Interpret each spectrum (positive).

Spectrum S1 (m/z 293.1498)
124.0762	3 (C7H10NO+)
205.0861	3 (C12H13O3+ (C3H8N2O lost))
219.1016	2 (C13H15O3+ (C2H6N2O lost))
233.0806	3 (C13H13O4+ (C2H8N2 lost))
233.0932	3 (C12H13N2O3+ (C3H8O lost))
233.1288	5 (C13H17N2O2+ (C2H4O2 lost))
247.0964	4 (C14H15O4+ (CH6N2 lost))
247.1100	3
247.1328	2
247.1455	2 (C14H19N2O2+ (CH2O2 lost))
248.1286	4 (C14H18NO3+ (CH3NO lost))
261.0883	2
261.1236	6 (C14H17N2O3+ (CH4O lost))
265.0859	2
265.1212	3
275.1050	3
275.1400	6 (C15H19N2O3+ (H2O lost))
293.1503	100 (C15H21N2O4+ precursor)
Composition C15H21N2O4+; not identified further. Retention time: 5.9 min.
Possible structures for C15H20N2O4 [M+H]+ (probability): Epiderstatin, CC1CC(C)C(O)=NC1=CC(=O)CC1CC(=O)N=C(O)C1, p=0.26; Bripiodionen, CC(C)C1OC(=C2C(=O)C(CC(N)=O)N=C2O)C=CC1C, p=0.06; not listed, p=0.68

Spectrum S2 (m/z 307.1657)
173.0964	2 (C12H13O+)
201.0911	3 (C13H13O2+)
229.0974	3 (C13H13N2O2+ (C3H10O2 lost))
230.0815	6 (C13H12NO3+ (C3H11NO lost))
233.1292	3 (C13H17N2O2+ (C3H6O2 lost))
247.0960	2
247.1081	12 (C13H15N2O3+ (C3H8O lost))
247.1440	3 (C14H19N2O2+ (C2H4O2 lost))
261.1118	3 (C15H17O4+ (CH6N2 lost))
261.1252	3
262.1078	2 (C14H16NO4+ (C2H7N lost))
275.1032	5
275.1388	12 (C15H19N2O3+ (CH4O lost))
279.1010	3
279.1367	2
289.1208	6
289.1551	22 (C16H21N2O3+ (H2O lost))
307.1655	100 (C16H23N2O4+ precursor)
Ion C16H23N2O4+, likely [M+H]+ of C16H22N2O4; structure open. Retention time: 5.9 min.

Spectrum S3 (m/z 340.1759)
88.0399	27 (C3H6NO2+)
166.1228	8 (C10H16NO+)
175.1120	7 (C12H15O+)
202.1227	5 (C13H16NO+)
203.1068	15 (C13H15O2+)
248.0917	6
262.1080	5 (C14H16NO4+ (C3H10O2 lost))
262.1440	6 (C15H20NO3+ (C2H6O3 lost))
266.1026	6 (C13H16NO5+ (C4H10O lost))
266.1385	5 (C14H20NO4+ (C3H6O2 lost))
266.1750	5 (C15H24NO3+ (C2H2O3 lost))
280.1545	14 (C15H22NO4+ (C2H4O2 lost))
294.1703	18 (C16H24NO4+ (CH2O2 lost))
308.1141	6
322.1297	7
322.1648	10 (C17H24NO5+ (H2O lost))
322.2013	4
340.1759	100 (C17H26NO6+ precursor)
Composition C17H26NO6+; not identified further. Retention time: 6.1 min.

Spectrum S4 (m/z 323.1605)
194.1178	4 (C11H16NO2+)
221.0931	3 (C11H13N2O3+)
231.1135	2 (C13H15N2O2+ (C3H8O3 lost))
245.1286	3 (C14H17N2O2+ (C2H6O3 lost))
263.1044	4
263.1393	6 (C14H19N2O3+ (C2H4O2 lost))
273.1235	14 (C15H17N2O3+ (CH6O2 lost))
275.0237	2
277.0860	2
277.1215	4
291.0985	4
291.1341	20 (C15H19N2O4+ (CH4O lost))
295.0959	3
295.1319	3
303.3387	2
305.1189	5
305.1501	19 (C16H21N2O4+ (H2O lost))
323.1608	100 (C16H23N2O5+ precursor)
Composition C16H23N2O5+; not identified further. Retention time: 5.8 min.

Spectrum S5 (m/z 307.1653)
201.0909	2 (C13H13O2+)
219.1014	2 (C13H15O3+ (C3H8N2O lost))
229.1339	3 (C14H17N2O+ (C2H6O3 lost))
233.1291	2 (C13H17N2O2+ (C3H6O2 lost))
247.0960	2
247.1086	3 (C13H15N2O3+ (C3H8O lost))
247.1442	3 (C14H19N2O2+ (C2H4O2 lost))
261.1099	2
261.1256	2
261.1603	4 (C15H21N2O2+ (CH2O2 lost))
263.1755	2 (C15H23N2O2+ (CO2 lost))
275.1035	3
275.1389	12 (C15H19N2O3+ (CH4O lost))
279.1015	2
279.1366	2
289.1196	3
289.1548	37 (C16H21N2O3+ (H2O lost))
307.1655	100 (C16H23N2O4+ precursor)
Ion C16H23N2O4+, likely [M+H]+ of C16H22N2O4; structure open. Retention time: 6.0 min.

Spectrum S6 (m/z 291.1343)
189.0912	3 (C12H13O2+)
203.0704	3 (C12H11O3+ (C3H8N2O lost))
203.1068	3 (C13H15O2+ (C2H4N2O2 lost))
213.0915	3 (C14H13O2+ (CH6N2O2 lost))
217.0861	4 (C13H13O3+ (C2H6N2O lost))
231.0653	3 (C13H11O4+ (C2H8N2 lost))
231.0770	3 (C12H11N2O3+ (C3H8O lost))
231.1016	5 (C14H15O3+ (CH4N2O lost))
231.1134	6 (C13H15N2O2+ (C2H4O2 lost))
245.0809	4 (C14H13O4+ (CH6N2 lost))
245.1172	5
245.1296	3 (C14H17N2O2+ (CH2O2 lost))
246.1126	4 (C14H16NO3+ (CH3NO lost))
259.1082	12 (C14H15N2O3+ (CH4O lost))
263.1406	3 (C14H19N2O3+ (CO lost))
273.1253	7
274.1076	3 (C15H16NO4+ (NH3 lost))
291.1355	100 (C15H19N2O4+ precursor)
Composition C15H19N2O4+; not identified further. Retention time: 5.9 min.
Possible structures for C15H18N2O4 [M+H]+ (probability): COC1=CC(=O)NC1=Cc1[nH]c(C)c(CCC(=O)O)c1C, p=0.06; COC1=C(C)C(=O)C2=C(C1=O)C1CN(C)C(=O)C(C2)N1C, p=0.05; COC(=O)CCC1NC(=O)C(Cc2ccccc2)NC1=O, p=0.03; not listed, p=0.86

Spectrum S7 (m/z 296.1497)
121.0651	9 (C8H9O+)
139.1231	5
163.0755	5 (C10H11O2+)
204.1020	8 (C12H14NO2+ (C3H8O3 lost))
218.1178	9 (C13H16NO2+ (C2H6O3 lost))
222.1123	5 (C12H16NO3+ (C3H6O2 lost))
222.1488	6 (C13H20NO2+ (C2H2O3 lost))
232.0966	8 (C13H14NO3+ (C2H8O2 lost))
236.0916	7 (C12H14NO4+ (C3H8O lost))
236.1281	8 (C13H18NO3+ (C2H4O2 lost))
246.1127	21 (C14H16NO3+ (CH6O2 lost))
250.1068	6
264.0875	6
264.1232	36 (C14H18NO4+ (CH4O lost))
278.1028	7
278.1389	23 (C15H20NO4+ (H2O lost))
278.2119	6
296.1493	100 (C15H22NO5+ precursor)
Ion C15H22NO5+, likely [M+H]+ of C15H21NO5; structure open. Retention time: 6.1 min.

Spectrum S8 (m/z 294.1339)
202.0862	6 (C12H12NO2+ (C3H8O3 lost))
234.1124	10 (C13H16NO3+ (C2H4O2 lost))
248.1280	5 (C14H18NO3+ (CH2O2 lost))
262.1075	82 (C14H16NO4+ (CH4O lost))
276.1230	14 (C15H18NO4+ (H2O lost))
276.1585	4
294.1335	100 (C15H20NO5+ precursor)
Composition C15H20NO5+; not identified further. Retention time: 5.7 min.

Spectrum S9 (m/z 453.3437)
96.0814	11 (C6H10N+)
113.1078	7 (C6H13N2+)
114.0917	29 (C6H12NO+)
208.1812	4 (C12H22N3+)
209.1649	46 (C12H21N2O+)
218.0260	2
218.0387	6
226.1911	14 (C12H24N3O+)
227.1755	7 (C12H23N2O2+)
228.1597	15 (C12H22NO3+)
303.3343	8
321.2637	2
322.2489	44 (C18H32N3O2+)
339.2760	4 (C18H35N4O2+)
340.2595	6 (C18H34N3O3+)
435.3330	51 (C24H43N4O3+ (H2O lost))
453.3436	100 (C24H45N4O4+ precursor)
Composition C24H45N4O4+; not identified further. Class: Lactams. Retention time: 6.2 min.

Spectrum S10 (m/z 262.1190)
69.0706	2 (C5H9+)
86.0970	4 (C5H12N+)
149.0347	4 (C7H5N2O2+)
173.1075	3 (C11H13N2+ (C2H3NO3 lost))
199.0866	2 (C12H11N2O+ (CH5NO2 lost))
202.0612	7 (C10H8N3O2+ (C3H8O lost))
216.1132	3 (C12H14N3O+ (CH2O2 lost))
217.0974	28 (C12H13N2O2+ (CH3NO lost))
220.0718	17 (C10H10N3O3+ (C3H6 lost))
234.1238	14 (C12H16N3O2+ (CO lost))
262.1193	100 (C13H16N3O3+ precursor)
C13H15N3O3, seen as [M+H]+. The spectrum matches Imazapyr, CC(C)C1(C)N=C(c2ncccc2C(=O)O)NC1=O (MSI level 2). Retention time: 5.7 min.

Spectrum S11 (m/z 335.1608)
173.0963	2 (C12H13O+)
201.0912	2 (C13H13O2+)
215.1068	2 (C14H15O2+)
229.0858	2 (C14H13O3+)
229.0975	3 (C13H13N2O2+)
243.1016	3 (C15H15O3+ (C2H8N2O2 lost))
261.1247	2 (C14H17N2O3+ (C3H6O2 lost))
275.0905	2
275.1046	4
275.1404	5 (C15H19N2O3+ (C2H4O2 lost))
289.1065	3
289.1202	3
303.0980	4
303.1342	26 (C16H19N2O4+ (CH4O lost))
307.1308	3
317.1140	5
317.1512	8 (C17H21N2O4+ (H2O lost))
335.1606	100 (C17H23N2O5+ precursor)
Composition C17H23N2O5+; not identified further. Retention time: 5.7 min.

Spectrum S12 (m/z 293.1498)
159.0805	3 (C11H11O+)
205.0861	4 (C12H13O3+ (C3H8N2O lost))
233.0808	4 (C13H13O4+ (C2H8N2 lost))
233.0933	5 (C12H13N2O3+ (C3H8O lost))
233.1172	3 (C14H17O3+ (CH4N2O lost))
233.1295	4 (C13H17N2O2+ (C2H4O2 lost))
247.0965	5 (C14H15O4+ (CH6N2 lost))
247.1102	4
247.1440	3 (C14H19N2O2+ (CH2O2 lost))
248.1284	5 (C14H18NO3+ (CH3NO lost))
261.0885	4
261.1233	18 (C14H17N2O3+ (CH4O lost))
265.0850	3
265.1209	5
275.1046	4
275.1404	7 (C15H19N2O3+ (H2O lost))
276.1226	4
293.1506	100 (C15H21N2O4+ precursor)
Ion C15H21N2O4+, likely [M+H]+ of C15H20N2O4; structure open. Retention time: 6.0 min.

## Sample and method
Listed for the study as a whole: Synechococcus, environmental samples
Acquired on: Orbitrap QExactive HF
Preparation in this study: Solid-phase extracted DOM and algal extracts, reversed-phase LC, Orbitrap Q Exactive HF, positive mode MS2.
Material: mixture of algal extract and marine DOM
Title: DOM Interlab-LCMS 2021 - lab15
Keywords: DOM, Interlab Study
